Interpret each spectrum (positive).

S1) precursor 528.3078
107.0763 90
121.0980 57
133.0989 74
135.1176 111
166.1419 85
171.1207 64
187.1097 60
223.0046 64
241.2498 57
325.2867 77 C24H37+
385.2724 464 C25H37O3+
386.2783 60
386.8704 66
387.2883 999 C25H39O3+
388.2870 324
389.2968 109
482.2372 134
523.9011 70
525.2785 85
526.2979 659
526.3689 58
528.3101 517 C27H47NO7P+ (precursor)
Best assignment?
Lipid: LPE 22:5 (C27H46NO7P, [M+H]+). Double-bond position and branching are not determined. RT 254 s.

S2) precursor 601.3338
155.0105 41 C3H8O5P+
341.3055 999 C21H41O3+
342.3069 193
583.3215 202 C27H52O11P+
584.3290 51
Best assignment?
[M+H]+ of LPI 18:0, C27H53O12P. Estimated probability 0.94. RT 327 s.

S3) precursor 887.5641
117.0680 41
203.1749 77
283.0188 115 C8H12O9P+
341.3003 174
623.5139 55
625.5212 81
627.5331 999 C41H71O4+
628.5409 384 C41H72O4+•
629.5500 162 C41H73O4+
630.5501 65
884.5411 80
885.5435 99
Which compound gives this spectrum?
Ion C47H84O13P+, likely [M+H]+ of C47H83O13P; structure open. Class: Glycerophospholipids. Estimated probability 0.94. RT 435 s.

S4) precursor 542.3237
86.0970 70 C5H12N+
104.1071 281 C5H14NO+
125.0008 163
150.9643 60
161.9637 77
179.0462 95 C6H12O4P+
184.0735 999 C5H15NO4P+
252.0804 58
257.2498 64
274.9975 70
385.1261 60
399.2600 184
450.8096 66
451.4798 62
498.4999 180
518.9891 79
520.5205 79
524.3055 70
525.3008 87
539.8867 72
540.3136 62
542.3256 873 C28H49NO7P+ (precursor)
Annotation?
Fragments are those of a lysophosphatidylcholine. Mass fits LPC 20:5, C28H48NO7P, as [M+H]+. RT 228 s.

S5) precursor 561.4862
83.0856 193 C6H11+
95.0853 121 C7H11+
97.1013 335 C7H13+
99.0804 90 C6H11O+
111.1156 170 C8H15+
125.1325 166 C9H17+
137.1324 102 C10H17+
139.1465 115
147.1152 94
167.1409 94
167.1775 114
179.1465 156
193.1595 110
211.1653 158
225.1840 131 C14H25O2+
245.2281 260
263.2357 999 C18H31O+
264.2427 193
281.2466 480 C18H33O2+
355.1948 120
383.7565 96
561.4866 611 C36H65O4+ (precursor)
Annotation?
Ion formula C36H65O4+; adduct and structure open. Class: Fatty Acyls. Estimated probability 1.00. RT 425 s.

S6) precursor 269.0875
132.0751 93
136.0610 241
137.0451 999 C5H5N4O+
138.0467 48
Identity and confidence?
Best structure, with high confidence: Inosine, O=c1nc[nH]c2c1ncn2C1OC(CO)C(O)C1O (C10H12N4O5, [M+H]+). Class: Purine nucleosides. Estimated probability 0.91. RT 21 s.
Structure candidates for C10H12N4O5 [M+H]+, most likely first: 0.91 Inosine, O=c1nc[nH]c2c1ncn2C1OC(CO)C(O)C1O | 0.09 none of these

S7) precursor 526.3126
184.0712 127 C9H12O4+•
341.3046 999 C21H41O3+
342.3083 222
524.3687 93
526.3165 67 C24H49NO9P+ (precursor)
What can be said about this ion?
Ion formula C24H49NO9P+; adduct and structure open. Class: Glycerophospholipids. Estimated probability 1.00. RT 311 s.

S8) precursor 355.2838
81.0697 146 C6H9+
95.0858 138 C7H11+
97.1006 55 C7H13+
109.1013 111 C8H13+
119.0856 55 C9H11+
123.1169 136 C9H15+
133.0999 59 C10H13+
137.1327 85 C10H17+
149.1328 83 C11H17+
155.1425 59 C10H19O+
161.1316 83 C12H17+
163.1470 110 C12H19+
165.1622 69 C12H21+
175.1486 79
179.1797 70 C13H23+
245.2251 624 C18H29+
246.2297 101
263.2362 999 C18H31O+
264.2409 184
337.2726 424 C21H37O3+
338.2787 87
355.2858 211 C21H39O4+ (precursor)
What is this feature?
[M+H]+ of MG 18:2, C21H38O4; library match, given at the level the spectrum supports. Belongs to monoacylglycerol. RT 365 s.

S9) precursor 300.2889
87.0284 85
87.0442 88 C4H7O2+
87.0634 58
88.0574 54
88.0763 69 C4H10NO+
135.0804 102
140.1406 54
174.9855 50
180.9818 46
198.9910 46
211.2036 86 C14H27O+
212.9964 81
213.0898 52
223.0462 50
230.9181 77
252.2705 88
257.9853 69
263.2704 48
264.2702 98
282.2778 999 C18H36NO+
283.2822 256
300.2892 152 C18H38NO2+ (precursor)
Best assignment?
Ion formula C18H38NO2+; adduct and structure open. Estimated probability 1.00. RT 233 s.

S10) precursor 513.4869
85.1004 45 C6H13+
95.0847 47 C7H11+
109.1013 40 C8H13+
137.1306 48
239.2356 999 C16H31O+
240.2404 81
257.2473 603 C16H33O2+
258.2496 71
275.2570 175 C16H35O3+
Annotation?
Ion formula C32H65O4+; adduct and structure open. Class: Fatty Acyls. Estimated probability 1.00. RT 464 s.

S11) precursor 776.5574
124.9983 89 C2H6O4P+
146.9764 60
184.0740 999 C12H10NO+
199.1442 60
307.2976 79 C21H39O+
339.2529 57 C20H35O4+
385.2705 519
386.2773 118
389.3022 85 C25H41O3+
392.2935 260 C27H38NO+
591.5416 52
602.5113 52 C38H68NO4+
635.5422 91
637.5582 55
639.5661 57 C43H75O3+
693.9784 58
730.4860 58
773.5307 54
773.6094 61
774.5338 55
774.6159 62
776.5593 636 C45H79NO7P+ (precursor)
Best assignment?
Ion formula C45H79NO7P+; adduct and structure open. Class: Glycerophospholipids. Estimated probability 0.91. RT 450 s.

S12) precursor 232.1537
85.0284 198 C4H5O2+
86.0319 12
144.1010 9 C7H14NO2+
173.0795 79 C8H13O4+
232.1529 999 C11H22NO4+ (precursor)
What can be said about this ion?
C11H21NO4, seen as [M+H]+: CAR 4:0. Compound class: acylcarnitine. RT 103 s.

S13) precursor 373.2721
81.0715 129
95.0803 67
121.1024 71
131.0891 129
133.1018 136
148.1188 73
159.1164 371 C12H15+
161.1360 142
187.1125 92
193.1215 152 C12H17O2+
207.1335 100
208.1347 69
209.1535 127 C13H21O2+
214.1729 92
254.2009 75
255.2264 104
311.1987 69 C21H27O2+
322.1245 71
337.2533 325 C24H33O+
355.2597 999 C24H35O2+
356.2715 85
373.2699 684 C24H37O3+ (precursor)
Which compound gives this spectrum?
Ion formula C24H37O3+; adduct and structure open. Class: Steroids and steroid derivatives. Estimated probability 0.98. RT 173 s.

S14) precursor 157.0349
79.0209 999 C2H7OS+
80.0217 68
88.9679 54
106.9923 56
114.9681 49
116.9753 112
124.9994 51
146.0300 54
154.0424 56
155.0473 51
157.0347 42 C4H13O2S2+ (precursor)
Identity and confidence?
Ion formula C4H13O2S2+; adduct and structure open. Estimated probability 0.98. RT 109 s.

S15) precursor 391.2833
106.0649 91
109.1042 78
131.9659 62
133.1049 99
145.1017 134
159.1126 204
161.1255 105
173.1347 86
181.1179 56
236.1720 60
255.2068 212
331.0498 82
337.2525 120 C24H33O+
349.0430 109
353.2418 144
355.2629 657 C24H35O2+
356.2654 225
373.2372 89
373.2721 999 C24H37O3+
374.2721 86
386.7313 76
391.2805 604 C24H39O4+ (precursor)
Best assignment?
Ion formula C24H39O4+; adduct and structure open. Class: Steroids and steroid derivatives. Estimated probability 1.00. RT 178 s.

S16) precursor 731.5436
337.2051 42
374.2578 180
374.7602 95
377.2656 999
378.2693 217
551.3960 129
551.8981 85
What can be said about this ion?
Ion formula C42H76NaO8+; adduct and structure open. Estimated probability 0.99. RT 375 s.

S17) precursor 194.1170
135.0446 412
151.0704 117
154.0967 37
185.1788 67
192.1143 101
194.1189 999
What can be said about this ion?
Unassigned. RT 450 s.

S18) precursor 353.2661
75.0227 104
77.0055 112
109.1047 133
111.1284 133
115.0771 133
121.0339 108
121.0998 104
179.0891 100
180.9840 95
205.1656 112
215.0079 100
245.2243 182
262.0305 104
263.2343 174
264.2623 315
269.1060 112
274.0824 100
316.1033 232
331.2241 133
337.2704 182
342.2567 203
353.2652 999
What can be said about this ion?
Unassigned. RT 399 s.

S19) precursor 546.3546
86.0964 41 C5H12N+
104.1056 347 C5H14NO+
105.1101 42
124.9971 60
184.0729 996 C5H15NO4P+
363.2870 80 C23H39O3+
528.3363 41
546.3526 999 C28H53NO7P+ (precursor)
What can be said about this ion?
LPC 20:3, C28H52NO7P, [M+H]+; lysophosphatidylcholine by its class-specific fragments. RT 269 s.

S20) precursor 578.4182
104.1072 165 C5H14NO+
125.0008 161
128.9552 61
176.9988 61
184.0723 581 C5H15NO4P+
193.1327 72
322.1910 62
343.1905 114
391.8981 57
395.3467 106
413.2703 85
451.2950 97
490.2898 64
529.2197 61
534.9926 59
537.7320 68
560.4056 64 C30H59NO6P+
575.4108 93
575.9006 76
576.3151 66
576.5062 61
578.4164 999 C30H61NO7P+ (precursor)
Best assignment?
Level 3: LPC 22:1 | C30H60NO7P | [M+H]+. RT 405 s.

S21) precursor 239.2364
81.0697 256 C6H9+
83.0856 308 C6H11+
85.1013 999 C6H13+
86.1039 110
95.0859 673 C7H11+
97.1018 127 C7H13+
99.1170 107 C7H15+
109.1007 428 C8H13+
110.1024 72
111.1192 60
113.1319 104 C8H17+
123.1104 84
125.1302 57
127.1574 59
137.1331 64
141.1661 57
151.1479 72 C11H19+
168.8354 47
179.1813 60
221.2283 92
222.2025 49
239.2343 177 C16H31O+ (precursor)
What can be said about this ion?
Ion formula C16H31O+; adduct and structure open. Class: Fatty Acyls. May be an in-source fragment. Estimated probability 1.00. RT 463 s.

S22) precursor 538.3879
121.0928 104
331.2153 157
361.2001 139
395.7676 160
397.3631 755
397.7736 111
398.3645 160
408.7659 164
410.7613 209
412.7870 122
413.2694 122
454.2904 111 C21H45NO7P+
478.3285 230 C24H49NO6P+
497.2768 104
499.2730 108
505.3555 111
520.3810 292
521.3638 111
526.0234 118
535.2697 188
536.2900 404
538.3867 999 C27H57NO7P+ (precursor)
Best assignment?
Fragments are those of a lysophosphatidylethanolamine. Mass fits LPE 22:0, C27H56NO7P, as [M+H]+. RT 460 s.

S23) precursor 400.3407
79.0203 21
85.0283 205 C4H5O2+
101.0979 19
199.0685 19
239.2418 29
249.0788 21
282.9706 19
307.9662 18
308.1799 17
321.2348 18
322.2531 20
329.1946 18
338.0824 16
339.2141 29
341.2656 39 C20H37O4+
342.2813 20
354.0578 19
357.1542 18
357.2240 21
359.6994 27
389.9730 23
400.3429 999 C23H46NO4+ (precursor)
What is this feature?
Ion formula C23H46NO4+; adduct and structure open. Class: Fatty Acyls. Estimated probability 0.98. RT 294 s.

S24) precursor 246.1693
85.0289 188 C4H5O2+
85.0647 16 C5H9O+
86.0318 11
86.0971 28 C5H12N+
109.0998 13 C8H13+
124.0864 12
133.0294 11
144.0952 38
169.0873 10
186.9988 18
187.0955 99 C9H15O4+
188.0908 9 C8H14NO4+
190.9822 10
199.1045 11
207.1236 11
213.0874 13
224.0553 13
230.7610 17
240.9989 11
242.1050 11
243.9992 11
246.1694 999 C12H24NO4+ (precursor)
Which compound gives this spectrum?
Ion formula C12H24NO4+; adduct and structure open. Estimated probability 0.98. RT 120 s.

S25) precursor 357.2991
81.0695 87 C6H9+
83.0854 83 C6H11+
95.0849 112 C7H11+
97.0998 69 C7H13+
107.0855 47 C8H11+
109.1003 45 C8H13+
121.1007 168 C9H13+
123.1155 55 C9H15+
135.1172 176 C10H15+
149.1311 95 C11H17+
151.1457 59
247.2418 274 C18H31+
248.2441 86
265.2520 999 C18H33O+
266.2557 192
283.2623 131 C18H35O2+
339.2886 517 C21H39O3+
340.2926 129
357.2996 243 C21H41O4+ (precursor)
Best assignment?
[M+H]+ of MG 18:1, C21H40O4; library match, given at the level the spectrum supports. Double-bond position and branching are not determined. Compound class: monoacylglycerol. RT 426 s.

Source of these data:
Source: Mus musculus
Acquired on: Bruker impact HD (Q-TOF)
Preparation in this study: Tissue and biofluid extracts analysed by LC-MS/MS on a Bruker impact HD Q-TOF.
Time: embryonic day 17.5
Dataset: Maternal and fetal metabolites during MIA (mouse) E17.5
